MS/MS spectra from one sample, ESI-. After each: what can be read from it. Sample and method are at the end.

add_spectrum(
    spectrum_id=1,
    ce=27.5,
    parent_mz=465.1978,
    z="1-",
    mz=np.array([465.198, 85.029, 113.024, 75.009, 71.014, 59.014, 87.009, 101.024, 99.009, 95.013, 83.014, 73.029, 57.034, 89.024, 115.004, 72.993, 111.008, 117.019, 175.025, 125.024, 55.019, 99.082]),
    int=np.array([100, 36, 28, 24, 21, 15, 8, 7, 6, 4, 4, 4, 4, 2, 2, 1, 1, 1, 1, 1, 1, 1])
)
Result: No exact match. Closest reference: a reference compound, CC1(C)C2CC=C(COC3OC(COC4OCC(O)(CO)C4O)C(O)C(O)C3O)C1C2 ([M+HCOO]- 491.2134), shifted by -26.0157 (-C2H2). Likely C19H32O10, observed as [M+HCOO]-. Probably C2H2 fewer; the site is not known. The formula is firmer than the structure.
Peak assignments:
  m/z 55.019 C3H3O-
  m/z 57.034 C3H5O-
  m/z 59.014 C2H3O2-
  m/z 71.014 C3H3O2-
  m/z 72.993 C2HO3-
  m/z 73.029 C3H5O2-
  m/z 75.009 C2H3O3-
  m/z 83.014 C4H3O2-
  m/z 85.029 C4H5O2-
  m/z 87.009 C3H3O3-
  m/z 89.024 C3H5O3-
  m/z 95.013 C5H3O2-
  m/z 99.009 C4H3O3-
  m/z 101.024 C4H5O3-
  m/z 111.008 C5H3O3-
  m/z 113.024 C5H5O3-
  m/z 117.019 C4H5O4-
  m/z 125.024 C6H5O3-
  m/z 465.198 C20H33O12- precursor

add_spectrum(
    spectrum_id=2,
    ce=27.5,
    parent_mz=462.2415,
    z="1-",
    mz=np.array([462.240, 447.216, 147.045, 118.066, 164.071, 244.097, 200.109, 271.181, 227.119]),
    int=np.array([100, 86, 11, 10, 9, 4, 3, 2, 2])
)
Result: C27H32N3O4-; most likely C27H33N3O4 as [M-H]-. No structure assigned. (p = 0.97).
Peak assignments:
  m/z 118.066 C8H8N-
  m/z 147.045 C9H7O2-
  m/z 164.071 C9H10NO2-
  m/z 447.216 C26H29N3O4-•
  m/z 462.240 C27H32N3O4- precursor

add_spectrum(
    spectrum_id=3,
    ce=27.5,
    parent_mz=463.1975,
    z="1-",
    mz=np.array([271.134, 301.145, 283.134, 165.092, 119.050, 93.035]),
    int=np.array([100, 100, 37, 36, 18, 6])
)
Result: C24H31O9-; most likely C24H32O9 as [M-H]-. No structure assigned. (p = 0.72).
Peak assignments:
  m/z 93.035 C6H5O-
  m/z 119.050 C8H7O-
  m/z 165.092 C10H13O2-
  m/z 271.134 C17H19O3- (C7H12O6 lost)
  m/z 283.134 C18H19O3- (C6H12O6 lost)
  m/z 301.145 C18H21O4- (C6H10O5 lost)

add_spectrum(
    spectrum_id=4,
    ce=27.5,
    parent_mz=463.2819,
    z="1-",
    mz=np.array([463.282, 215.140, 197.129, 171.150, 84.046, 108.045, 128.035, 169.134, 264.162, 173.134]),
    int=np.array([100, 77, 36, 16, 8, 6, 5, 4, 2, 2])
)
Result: C25H39N2O6-; most likely C25H40N2O6 as [M-H]-. No structure assigned. (p = 0.94).
Peak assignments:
  m/z 84.046 C4H6NO-
  m/z 108.045 C6H6NO-
  m/z 128.035 C5H6NO3-
  m/z 169.134 C9H17N2O-
  m/z 171.150 C9H19N2O-
  m/z 197.129 C10H17N2O2-
  m/z 215.140 C10H19N2O3-
  m/z 463.282 C25H39N2O6- precursor

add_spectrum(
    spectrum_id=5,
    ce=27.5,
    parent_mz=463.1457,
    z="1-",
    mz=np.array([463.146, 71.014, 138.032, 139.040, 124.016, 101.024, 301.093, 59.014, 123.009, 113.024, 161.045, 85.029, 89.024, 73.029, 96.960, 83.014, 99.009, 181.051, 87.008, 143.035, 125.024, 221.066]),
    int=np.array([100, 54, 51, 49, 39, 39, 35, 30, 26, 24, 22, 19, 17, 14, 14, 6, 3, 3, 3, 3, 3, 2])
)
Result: The ion is C19H27O13-. Class: Organooxygen compounds. (p = 1.00).
Peak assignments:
  m/z 59.014 C2H3O2-
  m/z 71.014 C3H3O2-
  m/z 73.029 C3H5O2-
  m/z 83.014 C4H3O2-
  m/z 85.029 C4H5O2-
  m/z 87.008 C3H3O3-
  m/z 89.024 C3H5O3-
  m/z 99.009 C4H3O3-
  m/z 101.024 C4H5O3-
  m/z 113.024 C5H5O3-
  m/z 124.016 C6H4O3-•
  m/z 125.024 C6H5O3-
  m/z 138.032 C7H6O3-•
  m/z 139.040 C7H7O3-
  m/z 143.035 C6H7O4-
  m/z 161.045 C6H9O5-
  m/z 181.051 C9H9O4-
  m/z 221.066 C8H13O7-
  m/z 301.093 C13H17O8- (C6H10O5 lost)
  m/z 463.146 C19H27O13- precursor

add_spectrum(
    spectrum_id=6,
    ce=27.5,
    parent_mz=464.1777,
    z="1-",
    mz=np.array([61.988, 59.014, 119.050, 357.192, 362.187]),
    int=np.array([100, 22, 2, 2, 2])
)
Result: Level 4: C19H30NO12-.
Peak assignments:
  m/z 59.014 C2H3O2-

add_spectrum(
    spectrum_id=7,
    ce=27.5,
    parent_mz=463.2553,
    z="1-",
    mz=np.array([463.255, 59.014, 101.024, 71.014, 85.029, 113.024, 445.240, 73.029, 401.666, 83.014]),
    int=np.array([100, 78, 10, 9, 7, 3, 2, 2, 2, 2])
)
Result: Best ion formula, uncertain: C22H39O10-. (p = 0.57).
Peak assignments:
  m/z 59.014 C2H3O2-
  m/z 71.014 C3H3O2-
  m/z 85.029 C4H5O2-
  m/z 101.024 C4H5O3-
  m/z 463.255 C22H39O10- precursor

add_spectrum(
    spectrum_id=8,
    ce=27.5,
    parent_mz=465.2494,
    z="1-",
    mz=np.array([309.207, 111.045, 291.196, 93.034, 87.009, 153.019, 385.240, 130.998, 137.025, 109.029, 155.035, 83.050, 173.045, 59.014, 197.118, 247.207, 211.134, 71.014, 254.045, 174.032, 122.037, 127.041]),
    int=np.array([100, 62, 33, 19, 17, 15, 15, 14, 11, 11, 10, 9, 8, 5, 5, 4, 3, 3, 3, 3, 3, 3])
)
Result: C25H37O8-; most likely C25H38O8 as [M-H]-. No structure assigned. (p = 0.94).
Peak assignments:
  m/z 59.014 C2H3O2-
  m/z 83.050 C5H7O-
  m/z 87.009 C3H3O3-
  m/z 93.034 C6H5O-
  m/z 109.029 C6H5O2-
  m/z 111.045 C6H7O2-
  m/z 130.998 C4H3O5-
  m/z 137.025 C7H5O3-
  m/z 153.019 C7H5O4-
  m/z 155.035 C7H7O4-
  m/z 173.045 C7H9O5-
  m/z 197.118 C11H17O3-
  m/z 291.196 C18H27O3- (C7H10O5 lost)
  m/z 309.207 C18H29O4- (C7H8O4 lost)
  m/z 385.240 C24H33O4- (CH4O4 lost)

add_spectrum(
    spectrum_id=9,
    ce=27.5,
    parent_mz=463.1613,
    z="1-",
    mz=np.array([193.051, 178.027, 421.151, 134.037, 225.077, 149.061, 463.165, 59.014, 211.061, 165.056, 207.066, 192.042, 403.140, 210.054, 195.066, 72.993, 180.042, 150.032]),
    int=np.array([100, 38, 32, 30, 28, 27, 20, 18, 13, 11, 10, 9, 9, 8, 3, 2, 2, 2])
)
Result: C23H27O10-; most likely C23H28O10 as [M-H]-. No structure assigned. (p = 0.86).
Peak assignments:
  m/z 59.014 C2H3O2-
  m/z 134.037 C8H6O2-•
  m/z 149.061 C9H9O2-
  m/z 165.056 C9H9O3-
  m/z 178.027 C9H6O4-•
  m/z 193.051 C10H9O4-
  m/z 207.066 C11H11O4-
  m/z 211.061 C10H11O5-
  m/z 225.077 C11H13O5-
  m/z 403.140 C21H23O8- (C2H4O2 lost)
  m/z 421.151 C21H25O9- (C2H2O lost)
  m/z 463.165 C23H27O10- precursor

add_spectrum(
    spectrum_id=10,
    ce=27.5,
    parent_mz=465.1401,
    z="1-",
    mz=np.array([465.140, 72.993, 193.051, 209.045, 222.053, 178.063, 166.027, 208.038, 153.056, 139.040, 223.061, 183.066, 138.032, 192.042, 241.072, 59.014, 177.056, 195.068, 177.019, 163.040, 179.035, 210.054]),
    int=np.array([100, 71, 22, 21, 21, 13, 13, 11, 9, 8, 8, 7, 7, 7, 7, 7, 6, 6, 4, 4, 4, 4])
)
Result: C22H25O11-; most likely C22H26O11 as [M-H]-. No structure assigned. (p = 0.93).
Peak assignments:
  m/z 59.014 C2H3O2-
  m/z 72.993 C2HO3-
  m/z 139.040 C7H7O3-
  m/z 153.056 C8H9O3-
  m/z 163.040 C9H7O3-
  m/z 166.027 C8H6O4-•
  m/z 177.019 C9H5O4-
  m/z 177.056 C10H9O3-
  m/z 179.035 C9H7O4-
  m/z 183.066 C9H11O4-
  m/z 193.051 C10H9O4-
  m/z 195.068 C10H11O4-
  m/z 208.038 C10H8O5-•
  m/z 209.045 C10H9O5-
  m/z 222.053 C11H10O5-•
  m/z 223.061 C11H11O5-
  m/z 241.072 C11H13O6-
  m/z 465.140 C22H25O11- precursor

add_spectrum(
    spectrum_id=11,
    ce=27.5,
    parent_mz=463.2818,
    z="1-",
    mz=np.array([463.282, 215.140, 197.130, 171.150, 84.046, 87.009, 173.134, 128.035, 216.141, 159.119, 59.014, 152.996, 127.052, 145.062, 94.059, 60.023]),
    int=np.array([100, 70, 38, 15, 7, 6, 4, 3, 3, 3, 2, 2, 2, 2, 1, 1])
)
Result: C25H39N2O6-; most likely C25H40N2O6 as [M-H]-. No structure assigned. (p = 0.93).
Peak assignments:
  m/z 84.046 C4H6NO-
  m/z 87.009 C3H3O3-
  m/z 128.035 C5H6NO3-
  m/z 159.119 C12H15-
  m/z 171.150 C9H19N2O-
  m/z 173.134 C13H17-
  m/z 197.130 C10H17N2O2-
  m/z 215.140 C10H19N2O3-
  m/z 463.282 C25H39N2O6- precursor

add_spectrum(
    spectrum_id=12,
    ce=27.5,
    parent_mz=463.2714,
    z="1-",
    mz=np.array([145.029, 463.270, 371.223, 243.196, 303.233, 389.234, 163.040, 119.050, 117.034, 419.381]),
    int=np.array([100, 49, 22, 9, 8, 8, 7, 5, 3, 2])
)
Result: C26H39O7-; most likely C26H40O7 as [M-H]-. No structure assigned. Class: Cinnamic acids and derivatives. (p = 1.00).
Chance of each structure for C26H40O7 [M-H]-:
  O=C(C=Cc1ccc(O)cc1)OCCCCCCCCCCCCCC(=O)OCC(O)CO (in silico), p=0.11
  none of these, p=0.89
Peak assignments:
  m/z 119.050 C8H7O-
  m/z 145.029 C9H5O2-
  m/z 163.040 C9H7O3-
  m/z 243.196 C14H27O3-
  m/z 303.233 C20H31O2- (C6H8O5 lost)
  m/z 371.223 C23H31O4- (C3H8O3 lost)
  m/z 389.234 C23H33O5- (C3H6O2 lost)
  m/z 463.270 C26H39O7- precursor

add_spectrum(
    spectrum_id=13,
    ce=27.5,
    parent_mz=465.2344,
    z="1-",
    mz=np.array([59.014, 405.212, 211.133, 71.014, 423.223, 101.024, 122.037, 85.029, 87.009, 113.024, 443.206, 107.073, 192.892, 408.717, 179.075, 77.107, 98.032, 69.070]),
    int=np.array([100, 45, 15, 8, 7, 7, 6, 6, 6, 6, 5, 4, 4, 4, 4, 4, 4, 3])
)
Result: The ion is C21H37O11-. (p = 0.99).
Peak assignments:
  m/z 59.014 C2H3O2-
  m/z 71.014 C3H3O2-
  m/z 85.029 C4H5O2-
  m/z 87.009 C3H3O3-
  m/z 101.024 C4H5O3-
  m/z 113.024 C5H5O3-
  m/z 211.133 C12H19O3-
  m/z 405.212 C19H33O9- (C2H4O2 lost)

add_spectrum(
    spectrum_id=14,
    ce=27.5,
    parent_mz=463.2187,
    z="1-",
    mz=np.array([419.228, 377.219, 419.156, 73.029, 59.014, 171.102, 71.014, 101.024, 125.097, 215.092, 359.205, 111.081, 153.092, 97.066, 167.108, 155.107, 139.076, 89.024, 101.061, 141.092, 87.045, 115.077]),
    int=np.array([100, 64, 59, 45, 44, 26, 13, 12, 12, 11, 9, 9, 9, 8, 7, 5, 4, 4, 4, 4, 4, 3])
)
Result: C21H35O11-; most likely C21H36O11 as [M-H]-. No structure assigned. (p = 0.83).
Peak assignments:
  m/z 59.014 C2H3O2-
  m/z 71.014 C3H3O2-
  m/z 73.029 C3H5O2-
  m/z 89.024 C3H5O3-
  m/z 97.066 C6H9O-
  m/z 101.024 C4H5O3-
  m/z 111.081 C7H11O-
  m/z 125.097 C8H13O-
  m/z 139.076 C8H11O2-
  m/z 153.092 C9H13O2-
  m/z 155.107 C9H15O2-
  m/z 167.108 C10H15O2-
  m/z 171.102 C9H15O3-
  m/z 215.092 C10H15O5-
  m/z 377.219 C18H33O8- (C3H2O3 lost)
  m/z 419.156 C18H27O11- (C3H8 lost)
  m/z 419.228 C20H35O9- (CO2 lost)

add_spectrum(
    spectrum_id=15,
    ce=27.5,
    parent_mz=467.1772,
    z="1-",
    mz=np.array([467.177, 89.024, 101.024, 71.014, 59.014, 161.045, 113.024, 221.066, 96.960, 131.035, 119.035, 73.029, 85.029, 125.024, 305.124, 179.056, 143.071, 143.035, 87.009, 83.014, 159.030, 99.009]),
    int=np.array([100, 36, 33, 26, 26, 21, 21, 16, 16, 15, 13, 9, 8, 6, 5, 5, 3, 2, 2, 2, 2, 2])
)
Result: The ion is C19H31O13-. (p = 0.99).
Peak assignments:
  m/z 59.014 C2H3O2-
  m/z 71.014 C3H3O2-
  m/z 73.029 C3H5O2-
  m/z 83.014 C4H3O2-
  m/z 85.029 C4H5O2-
  m/z 87.009 C3H3O3-
  m/z 89.024 C3H5O3-
  m/z 99.009 C4H3O3-
  m/z 101.024 C4H5O3-
  m/z 113.024 C5H5O3-
  m/z 119.035 C4H7O4-
  m/z 125.024 C6H5O3-
  m/z 131.035 C5H7O4-
  m/z 143.035 C6H7O4-
  m/z 143.071 C7H11O3-
  m/z 159.030 C6H7O5-
  m/z 161.045 C6H9O5-
  m/z 179.056 C6H11O6-
  m/z 221.066 C8H13O7-
  m/z 305.124 C13H21O8- (C6H10O5 lost)
  m/z 467.177 C19H31O13- precursor

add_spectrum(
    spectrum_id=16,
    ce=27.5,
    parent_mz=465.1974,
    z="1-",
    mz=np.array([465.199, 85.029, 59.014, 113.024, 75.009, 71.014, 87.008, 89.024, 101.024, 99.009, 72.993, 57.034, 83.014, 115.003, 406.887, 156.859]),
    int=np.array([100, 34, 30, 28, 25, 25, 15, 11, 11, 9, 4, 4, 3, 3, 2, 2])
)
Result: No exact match. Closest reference: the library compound, CC12CCC(C(OC3OC(COC4OCC(O)(CO)C4O)C(O)C(O)C3O)C1)C(C)(C)O2 ([M+HCOO]- 509.2240), shifted by -44.0262 (-C2H4O). Ion C20H33O12-, neutral C19H32O10. The scaffold is a hypothesis.
Peak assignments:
  m/z 57.034 C3H5O-
  m/z 59.014 C2H3O2-
  m/z 71.014 C3H3O2-
  m/z 72.993 C2HO3-
  m/z 75.009 C2H3O3-
  m/z 83.014 C4H3O2-
  m/z 85.029 C4H5O2-
  m/z 87.008 C3H3O3-
  m/z 89.024 C3H5O3-
  m/z 99.009 C4H3O3-
  m/z 101.024 C4H5O3-
  m/z 113.024 C5H5O3-
  m/z 115.003 C4H3O4-
  m/z 465.199 C20H33O12- precursor

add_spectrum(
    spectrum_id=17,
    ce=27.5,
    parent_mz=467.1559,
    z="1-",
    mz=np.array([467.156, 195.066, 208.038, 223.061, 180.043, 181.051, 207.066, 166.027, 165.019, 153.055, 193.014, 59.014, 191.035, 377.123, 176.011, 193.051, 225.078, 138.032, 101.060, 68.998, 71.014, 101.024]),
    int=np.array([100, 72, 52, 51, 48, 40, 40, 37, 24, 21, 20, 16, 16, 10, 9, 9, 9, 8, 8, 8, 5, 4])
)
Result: The ion is C22H27O11-. (p = 0.91).
Peak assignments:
  m/z 59.014 C2H3O2-
  m/z 68.998 C3HO2-
  m/z 71.014 C3H3O2-
  m/z 101.024 C4H5O3-
  m/z 101.060 C5H9O2-
  m/z 138.032 C7H6O3-•
  m/z 153.055 C8H9O3-
  m/z 165.019 C8H5O4-
  m/z 166.027 C8H6O4-•
  m/z 180.043 C9H8O4-•
  m/z 181.051 C9H9O4-
  m/z 191.035 C10H7O4-
  m/z 193.014 C9H5O5-
  m/z 193.051 C10H9O4-
  m/z 195.066 C10H11O4-
  m/z 207.066 C11H11O4-
  m/z 208.038 C10H8O5-•
  m/z 223.061 C11H11O5-
  m/z 225.078 C11H13O5-
  m/z 467.156 C22H27O11- precursor

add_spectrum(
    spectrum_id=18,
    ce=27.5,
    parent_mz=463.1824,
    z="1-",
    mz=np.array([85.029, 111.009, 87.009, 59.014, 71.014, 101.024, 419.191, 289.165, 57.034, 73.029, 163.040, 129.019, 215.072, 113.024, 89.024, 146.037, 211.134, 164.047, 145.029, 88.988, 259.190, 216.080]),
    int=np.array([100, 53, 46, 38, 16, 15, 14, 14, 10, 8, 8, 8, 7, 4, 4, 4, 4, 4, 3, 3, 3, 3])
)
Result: The ion is C20H31O12-. (p = 0.99).
Peak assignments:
  m/z 57.034 C3H5O-
  m/z 59.014 C2H3O2-
  m/z 71.014 C3H3O2-
  m/z 73.029 C3H5O2-
  m/z 85.029 C4H5O2-
  m/z 87.009 C3H3O3-
  m/z 89.024 C3H5O3-
  m/z 101.024 C4H5O3-
  m/z 111.009 C5H3O3-
  m/z 113.024 C5H5O3-
  m/z 129.019 C5H5O4-
  m/z 163.040 C9H7O3-
  m/z 215.072 C13H11O3-
  m/z 289.165 C14H25O6- (C6H6O6 lost)

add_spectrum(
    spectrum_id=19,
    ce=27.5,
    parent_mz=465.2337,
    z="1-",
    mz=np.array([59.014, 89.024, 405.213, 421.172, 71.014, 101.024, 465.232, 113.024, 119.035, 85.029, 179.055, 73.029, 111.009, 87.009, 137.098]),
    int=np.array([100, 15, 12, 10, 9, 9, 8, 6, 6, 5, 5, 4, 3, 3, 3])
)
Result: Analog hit: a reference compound | CC(O)C=CC1(O)C(C)C(OC2OC(CO)C(O)C(O)C2O)C(O)CC1(C)C | [M+HCOO]- | delta +14.0157 | +CH2. Formula C20H36O9, [M+HCOO]-. Probably one more CH2 (methylated form or homolog); the site is not known. The scaffold is a hypothesis.
Peak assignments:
  m/z 59.014 C2H3O2-
  m/z 71.014 C3H3O2-
  m/z 73.029 C3H5O2-
  m/z 85.029 C4H5O2-
  m/z 89.024 C3H5O3-
  m/z 101.024 C4H5O3-
  m/z 113.024 C5H5O3-
  m/z 119.035 C4H7O4-
  m/z 405.213 C19H33O9- (C2H4O2 lost)
  m/z 465.232 C21H37O11- precursor

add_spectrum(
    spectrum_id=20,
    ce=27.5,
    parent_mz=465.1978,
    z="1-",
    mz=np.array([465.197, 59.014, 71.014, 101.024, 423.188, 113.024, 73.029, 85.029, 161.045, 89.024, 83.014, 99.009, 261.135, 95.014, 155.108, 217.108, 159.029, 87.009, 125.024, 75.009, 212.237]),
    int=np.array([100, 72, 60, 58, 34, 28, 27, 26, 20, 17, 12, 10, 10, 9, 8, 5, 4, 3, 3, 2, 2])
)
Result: The ion is C20H33O12-. (p = 1.00).
Peak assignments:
  m/z 59.014 C2H3O2-
  m/z 71.014 C3H3O2-
  m/z 73.029 C3H5O2-
  m/z 83.014 C4H3O2-
  m/z 85.029 C4H5O2-
  m/z 87.009 C3H3O3-
  m/z 89.024 C3H5O3-
  m/z 95.014 C5H3O2-
  m/z 99.009 C4H3O3-
  m/z 101.024 C4H5O3-
  m/z 113.024 C5H5O3-
  m/z 125.024 C6H5O3-
  m/z 155.108 C9H15O2-
  m/z 159.029 C6H7O5-
  m/z 161.045 C6H9O5-
  m/z 217.108 C10H17O5-
  m/z 261.135 C12H21O6-
  m/z 423.188 C18H31O11- (C2H2O lost)
  m/z 465.197 C20H33O12- precursor

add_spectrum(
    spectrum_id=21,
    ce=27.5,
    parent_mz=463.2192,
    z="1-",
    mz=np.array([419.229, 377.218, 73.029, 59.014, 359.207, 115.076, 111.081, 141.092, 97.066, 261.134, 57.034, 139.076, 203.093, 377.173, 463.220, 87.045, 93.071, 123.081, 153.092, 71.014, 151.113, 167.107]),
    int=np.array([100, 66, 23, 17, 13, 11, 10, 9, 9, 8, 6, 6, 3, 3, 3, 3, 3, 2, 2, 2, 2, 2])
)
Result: The ion is C21H35O11-. (p = 0.94).
Peak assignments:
  m/z 57.034 C3H5O-
  m/z 59.014 C2H3O2-
  m/z 73.029 C3H5O2-
  m/z 97.066 C6H9O-
  m/z 111.081 C7H11O-
  m/z 115.076 C6H11O2-
  m/z 139.076 C8H11O2-
  m/z 141.092 C8H13O2-
  m/z 359.207 C18H31O7- (C3H4O4 lost)
  m/z 377.218 C18H33O8- (C3H2O3 lost)
  m/z 419.229 C20H35O9- (CO2 lost)
  m/z 463.220 C21H35O11- precursor

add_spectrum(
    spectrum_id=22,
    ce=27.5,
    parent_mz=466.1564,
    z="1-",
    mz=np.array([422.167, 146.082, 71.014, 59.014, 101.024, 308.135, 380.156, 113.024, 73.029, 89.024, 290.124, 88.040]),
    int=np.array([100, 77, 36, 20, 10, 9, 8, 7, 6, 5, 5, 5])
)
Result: Level 4: C18H28NO13-.
Peak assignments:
  m/z 59.014 C2H3O2-
  m/z 71.014 C3H3O2-
  m/z 73.029 C3H5O2-
  m/z 88.040 C3H6NO2-
  m/z 89.024 C3H5O3-
  m/z 101.024 C4H5O3-
  m/z 113.024 C5H5O3-
  m/z 146.082 C6H12NO3-
  m/z 308.135 C12H22NO8- (C6H6O5 lost)
  m/z 380.156 C15H26NO10- (C3H2O3 lost)
  m/z 422.167 C17H28NO11- (CO2 lost)

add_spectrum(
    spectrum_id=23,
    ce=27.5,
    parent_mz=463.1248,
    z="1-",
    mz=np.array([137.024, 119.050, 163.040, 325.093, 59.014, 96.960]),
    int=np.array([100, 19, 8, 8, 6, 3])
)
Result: C22H23O11-; most likely C22H24O11 as [M-H]-. No structure assigned. (p = 0.85).
Peak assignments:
  m/z 59.014 C2H3O2-
  m/z 119.050 C8H7O-
  m/z 137.024 C7H5O3-
  m/z 163.040 C9H7O3-
  m/z 325.093 C15H17O8- (C7H6O3 lost)

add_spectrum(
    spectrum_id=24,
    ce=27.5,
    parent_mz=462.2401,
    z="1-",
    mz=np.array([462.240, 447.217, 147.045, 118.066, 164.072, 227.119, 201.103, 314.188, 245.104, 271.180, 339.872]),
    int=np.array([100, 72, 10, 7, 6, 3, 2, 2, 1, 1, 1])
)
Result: C27H32N3O4-; most likely C27H33N3O4 as [M-H]-. No structure assigned. (p = 0.98).
Peak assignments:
  m/z 118.066 C8H8N-
  m/z 147.045 C9H7O2-
  m/z 164.072 C9H10NO2-
  m/z 447.217 C26H29N3O4-•
  m/z 462.240 C27H32N3O4- precursor

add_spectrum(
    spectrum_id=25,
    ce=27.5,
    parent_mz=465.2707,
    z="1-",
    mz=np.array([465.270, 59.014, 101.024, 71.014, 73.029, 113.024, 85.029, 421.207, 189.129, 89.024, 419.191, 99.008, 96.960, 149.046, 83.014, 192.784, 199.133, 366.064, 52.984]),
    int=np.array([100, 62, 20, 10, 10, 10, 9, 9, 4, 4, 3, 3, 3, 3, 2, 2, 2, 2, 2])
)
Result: The ion is C22H41O10-. (p = 1.00).
Peak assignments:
  m/z 59.014 C2H3O2-
  m/z 71.014 C3H3O2-
  m/z 73.029 C3H5O2-
  m/z 83.014 C4H3O2-
  m/z 85.029 C4H5O2-
  m/z 89.024 C3H5O3-
  m/z 99.008 C4H3O3-
  m/z 101.024 C4H5O3-
  m/z 113.024 C5H5O3-
  m/z 149.046 C5H9O5-
  m/z 189.129 C13H17O-
  m/z 465.270 C22H41O10- precursor

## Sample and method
Study organism: Selaginella moellendorffii
MS platform: Q Exactive
Title: Reference metabolome of Selaginella moellendorffii, several tissues, redundant spectra removed
